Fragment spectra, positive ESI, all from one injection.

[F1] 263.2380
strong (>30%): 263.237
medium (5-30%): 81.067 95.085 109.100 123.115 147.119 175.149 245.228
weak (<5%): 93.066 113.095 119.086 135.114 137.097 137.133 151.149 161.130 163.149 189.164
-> Ion formula C18H31O+; adduct and structure open. Likely class: Fatty Acyls. May be an in-source fragment. Confidence 1.00. Elutes at 553 s.
Annotated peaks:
- 263.237 precursor
- 245.228 C18H29+ loss of H2O
- 189.164 C14H21+ loss of C4H10O
- 175.149 C13H19+ loss of C5H12O
- 163.149 C12H19+ loss of C6H12O
- 137.133 C10H17+ loss of C8H14O
- 137.097 C9H13O+ loss of C9H18
- 123.115 C9H15+ loss of C9H16O
- 119.086 C9H11+ loss of C9H20O
- 113.095 C7H13O+ loss of C11H18
- 109.100 C8H13+ loss of C10H18O
- 95.085 C7H11+ loss of C11H20O

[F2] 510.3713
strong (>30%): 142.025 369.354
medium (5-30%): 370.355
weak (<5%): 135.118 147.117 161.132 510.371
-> C29H52NO4P, [M+H]+: CC(C)CCCC(C)C1CCC2C3CC=C4CC(OP(=O)(O)OCCN)CCC4(C)C3CCC12C or an isomer (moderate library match). Elutes at 559 s.
Annotated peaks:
- 510.371 precursor
- 369.354 C27H45+ loss of C2H8NO4P
- 161.132 C12H17+
- 147.117 C11H15+
- 142.025 C2H9NO4P+

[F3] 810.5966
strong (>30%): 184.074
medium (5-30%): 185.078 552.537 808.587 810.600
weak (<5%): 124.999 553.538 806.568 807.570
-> Likely formula C46H84NO8P ([M+H]+, ion C46H85NO8P+). Likely class: Glycerophospholipids. Confidence 0.91. Elutes at 568 s.
Annotated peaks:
- 810.600 precursor
- 184.074 C5H15NO4P+
- 124.999 C2H6O4P+

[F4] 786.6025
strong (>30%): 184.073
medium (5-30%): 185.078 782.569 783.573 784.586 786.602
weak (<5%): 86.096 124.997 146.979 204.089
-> Ion formula C44H85NO8P+; adduct and structure open. Confidence 1.00. Elutes at 569 s.
Annotated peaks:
- 786.602 precursor
- 184.073 C5H15NO4P+

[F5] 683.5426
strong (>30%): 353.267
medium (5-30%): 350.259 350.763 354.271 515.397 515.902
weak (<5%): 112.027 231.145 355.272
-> Ion formula C38H76NaO8+; adduct and structure open. Confidence 0.99. Elutes at 571 s.
Annotated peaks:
- 515.397 C29H55O7+ loss of C9H21NaO

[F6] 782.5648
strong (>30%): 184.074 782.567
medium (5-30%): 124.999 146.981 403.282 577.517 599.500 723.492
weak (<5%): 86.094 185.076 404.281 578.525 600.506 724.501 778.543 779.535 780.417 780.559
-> Ion formula C42H82NNaO8P+; adduct and structure open. Confidence 0.97. Elutes at 575 s.
Annotated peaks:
- 782.567 precursor
- 723.492 C39H73NaO8P+ loss of C3H9N
- 146.981 C2H5NaO4P+

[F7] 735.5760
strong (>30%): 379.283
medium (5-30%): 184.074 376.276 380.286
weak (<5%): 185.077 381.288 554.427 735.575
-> Ion formula C42H80NaO8+; adduct and structure open. Confidence 0.95. Elutes at 584 s.

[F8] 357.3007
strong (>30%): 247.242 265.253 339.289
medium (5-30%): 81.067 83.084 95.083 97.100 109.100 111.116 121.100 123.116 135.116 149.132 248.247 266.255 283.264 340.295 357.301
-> [M+H]+ of MG 18:1, C21H40O4; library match, given at the level the spectrum supports. Elutes at 595 s.
Annotated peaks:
- 357.301 precursor
- 339.289 C21H39O3+ loss of H2O
- 283.264 C18H35O2+ loss of C3H6O2
- 265.253 C18H33O+ loss of C3H8O3
- 247.242 C18H31+ loss of C3H10O4
- 149.132 C11H17+
- 135.116 C10H15+
- 123.116 C9H15+
- 121.100 C9H13+
- 111.116 C8H15+
- 109.100 C8H13+
- 97.100 C7H13+

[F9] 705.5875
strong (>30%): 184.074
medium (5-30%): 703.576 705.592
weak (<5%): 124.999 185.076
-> Fragments are those of a sphingomyelin. Mass fits SM 34:0;O2, C39H81N2O6P, as [M+H]+. Elutes at 602 s.
Annotated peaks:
- 705.592 precursor
- 184.074 C5H15NO4P+
- 124.999 C2H6O4P+

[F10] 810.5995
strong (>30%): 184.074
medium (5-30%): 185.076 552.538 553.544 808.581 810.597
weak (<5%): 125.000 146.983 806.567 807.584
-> Likely formula C46H84NO8P ([M+H]+, ion C46H85NO8P+). Likely class: Glycerophospholipids. Confidence 0.91. Elutes at 613 s.
Annotated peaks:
- 810.597 precursor
- 184.074 C5H15NO4P+

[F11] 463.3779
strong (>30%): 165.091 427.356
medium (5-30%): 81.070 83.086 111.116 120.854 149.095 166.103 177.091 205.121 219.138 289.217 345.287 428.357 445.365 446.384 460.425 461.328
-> Ion formula C29H51O4+; adduct and structure open. Likely class: Prenol lipids. Confidence 1.00. Elutes at 614 s.
Annotated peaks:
- 445.365 C29H49O3+ loss of H2O
- 427.356 C29H47O2+ loss of 2 H2O
- 289.217 C19H29O2+ loss of C10H22O2
- 219.138 C14H19O2+
- 205.121 C13H17O2+
- 177.091 C11H13O2+
- 165.091 C10H13O2+
- 149.095 C10H13O+
- 111.116 C8H15+
- 83.086 C6H11+
- 81.070 C6H9+

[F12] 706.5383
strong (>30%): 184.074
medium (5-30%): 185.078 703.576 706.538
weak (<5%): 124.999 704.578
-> PC 30:0, C38H76NO8P, [M+H]+; phosphatidylcholine by its class-specific fragments. Elutes at 634 s.
Annotated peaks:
- 706.538 precursor
- 184.074 C5H15NO4P+

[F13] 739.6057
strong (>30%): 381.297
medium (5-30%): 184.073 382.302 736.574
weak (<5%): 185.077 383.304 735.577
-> Ion formula C42H84NaO8+; adduct and structure open. Confidence 0.96. Elutes at 643 s.

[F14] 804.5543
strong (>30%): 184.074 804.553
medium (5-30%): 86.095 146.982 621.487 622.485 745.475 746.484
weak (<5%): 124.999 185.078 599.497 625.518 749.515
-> [M+H]+ of PC 38:7, C46H78NO8P. Confidence 0.94. Elutes at 655 s.
Annotated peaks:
- 804.553 precursor
- 745.475 C43H70O8P+ loss of C3H9N
- 622.485 C40H64NO4+ loss of C6H15O4P
- 124.999 C2H6O4P+
- 86.095 C5H12N+

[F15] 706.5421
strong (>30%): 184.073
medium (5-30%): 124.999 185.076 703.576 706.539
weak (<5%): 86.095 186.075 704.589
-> phosphatidylcholine; PC 30:0; C38H76NO8P; [M+H]+. Elutes at 670 s.
Annotated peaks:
- 706.539 precursor
- 184.073 C5H15NO4P+
- 124.999 C2H6O4P+

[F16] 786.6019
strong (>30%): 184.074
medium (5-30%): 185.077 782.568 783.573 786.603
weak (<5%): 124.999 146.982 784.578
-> Ion formula C44H85NO8P+; adduct and structure open. Confidence 1.00. Elutes at 682 s.
Annotated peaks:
- 786.603 precursor
- 184.074 C5H15NO4P+

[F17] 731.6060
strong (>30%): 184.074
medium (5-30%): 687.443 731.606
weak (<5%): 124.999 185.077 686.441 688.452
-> [M+H]+ of SM 36:1;O2, C41H83N2O6P (rule-based lipid annotation). Elutes at 704 s.
Annotated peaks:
- 731.606 precursor
- 184.074 C5H15NO4P+

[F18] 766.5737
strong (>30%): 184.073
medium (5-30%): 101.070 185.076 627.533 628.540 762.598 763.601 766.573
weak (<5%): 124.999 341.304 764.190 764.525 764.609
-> ether phosphatidylcholine; PC O-36:5; C44H80NO7P; [M+H]+. Elutes at 704 s.
Annotated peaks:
- 766.573 precursor
- 628.540 C37H75NO4P+ loss of C7H6O3
- 627.533 C41H71O4+ loss of C3H10NO3P
- 184.073 C5H15NO4P+

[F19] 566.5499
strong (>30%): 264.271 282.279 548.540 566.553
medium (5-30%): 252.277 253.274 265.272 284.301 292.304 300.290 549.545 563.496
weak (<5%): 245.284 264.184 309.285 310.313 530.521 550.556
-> [M+H]+ of Cer 18:1;O2/18:0, C36H71NO3 (rule-based lipid annotation). Elutes at 711 s.
Annotated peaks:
- 566.553 precursor
- 548.540 C36H70NO2+ loss of H2O
- 300.290 C18H38NO2+
- 282.279 C18H36NO+

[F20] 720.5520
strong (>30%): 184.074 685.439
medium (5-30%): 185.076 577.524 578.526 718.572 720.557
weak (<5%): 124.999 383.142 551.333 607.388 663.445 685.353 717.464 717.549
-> Fragments are those of a phosphatidylcholine. Mass fits PC 31:0, C39H78NO8P, as [M+H]+. Elutes at 722 s.
Annotated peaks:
- 720.557 precursor
- 578.526 C33H73NO4P+ loss of C6H6O4

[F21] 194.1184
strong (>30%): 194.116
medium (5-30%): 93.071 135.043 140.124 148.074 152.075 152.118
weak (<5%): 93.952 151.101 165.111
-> Likely formula C11H15NO2 ([M+H]+, ion C11H16NO2+). Confidence 0.92. Elutes at 737 s.
Annotated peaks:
- 194.116 precursor
- 148.074 C9H10NO+ loss of C2H6O
- 135.043 C8H7O2+ loss of C3H9N

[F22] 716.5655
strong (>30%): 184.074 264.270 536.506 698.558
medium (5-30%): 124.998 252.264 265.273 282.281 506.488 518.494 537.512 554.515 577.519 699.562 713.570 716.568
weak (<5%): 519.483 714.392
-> C40H77NO9, [M+H]+: HexCer 34:1;O3 or an isomer (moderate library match). Only the total of carbons and double bonds is known. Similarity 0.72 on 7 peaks. Elutes at 742 s.
Annotated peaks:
- 716.568 precursor
- 536.506 C34H66NO3+ loss of C6H12O6
- 282.281 C18H36NO+
- 264.270 C18H34N+
- 184.074 C12H10NO+

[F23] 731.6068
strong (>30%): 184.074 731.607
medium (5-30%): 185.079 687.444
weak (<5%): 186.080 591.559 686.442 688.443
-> Fragments are those of a sphingomyelin. Mass fits SM 36:1;O2, C41H83N2O6P, as [M+H]+. Elutes at 746 s.
Annotated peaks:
- 731.607 precursor
- 184.074 C5H15NO4P+

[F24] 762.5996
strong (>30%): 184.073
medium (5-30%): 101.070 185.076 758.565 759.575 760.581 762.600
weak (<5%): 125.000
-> Fragments are those of a phosphatidylcholine. Mass fits PC 34:0, C42H84NO8P, as [M+H]+. Elutes at 746 s.
Annotated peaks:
- 762.600 precursor
- 184.073 C5H15NO4P+

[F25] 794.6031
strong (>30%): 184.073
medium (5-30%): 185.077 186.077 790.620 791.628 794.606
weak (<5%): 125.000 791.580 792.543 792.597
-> Level 3: PC O-38:5 | C46H84NO7P | [M+H]+. Elutes at 752 s.
Annotated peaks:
- 794.606 precursor
- 184.073 C5H15NO4P+

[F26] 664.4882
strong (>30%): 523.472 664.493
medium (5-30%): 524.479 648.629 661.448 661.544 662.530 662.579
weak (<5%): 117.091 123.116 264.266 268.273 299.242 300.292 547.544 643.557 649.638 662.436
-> Lipid: PE 30:0 (C35H70NO8P, [M+H]+). Elutes at 764 s.
Annotated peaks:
- 664.493 precursor
- 523.472 C33H63O4+ loss of C2H8NO4P
- 117.091 C6H13O2+

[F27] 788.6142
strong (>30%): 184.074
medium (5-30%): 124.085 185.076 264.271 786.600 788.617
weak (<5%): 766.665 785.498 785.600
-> phosphatidylcholine; PC 36:1; C44H86NO8P; [M+H]+. Sum composition; the individual chains are not resolved. Elutes at 786 s.

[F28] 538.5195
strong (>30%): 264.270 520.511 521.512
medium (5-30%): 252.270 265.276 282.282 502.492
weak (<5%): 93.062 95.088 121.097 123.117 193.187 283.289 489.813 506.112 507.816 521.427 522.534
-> Cer 18:1;O2/16:0, C34H67NO3, [M+H]+; ceramide by its class-specific fragments. Elutes at 833 s.
Annotated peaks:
- 520.511 C34H66NO2+ loss of H2O
- 264.270 C18H34N+
- 252.270 C17H34N+

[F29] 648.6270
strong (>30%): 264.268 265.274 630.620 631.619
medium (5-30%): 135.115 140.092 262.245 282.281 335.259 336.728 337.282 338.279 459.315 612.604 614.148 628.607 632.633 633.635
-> Lipid: Cer 18:1;O2/24:1 (C42H81NO3, [M+H]+). Elutes at 867 s.
Annotated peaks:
- 630.620 C42H80NO2+ loss of H2O
- 612.604 C42H78NO+ loss of 2 H2O
- 335.259 C21H35O3+
- 282.281 C18H36NO+
- 264.268 C18H34N+

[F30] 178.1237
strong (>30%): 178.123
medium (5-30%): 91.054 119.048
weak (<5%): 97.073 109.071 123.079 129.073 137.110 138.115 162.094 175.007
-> Ion formula C11H16NO+; adduct and structure open. Confidence 0.93. Elutes at 879 s.
Annotated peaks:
- 178.123 precursor
- 119.048 C8H7O+ loss of C3H9N
- 91.054 C7H7+ loss of C4H9NO

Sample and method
Sample origin: Mus musculus
Instrument: maXis
Preparation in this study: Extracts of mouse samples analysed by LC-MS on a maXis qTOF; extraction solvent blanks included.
Model: MUP-uPA
Genotype: Iga knockout
Data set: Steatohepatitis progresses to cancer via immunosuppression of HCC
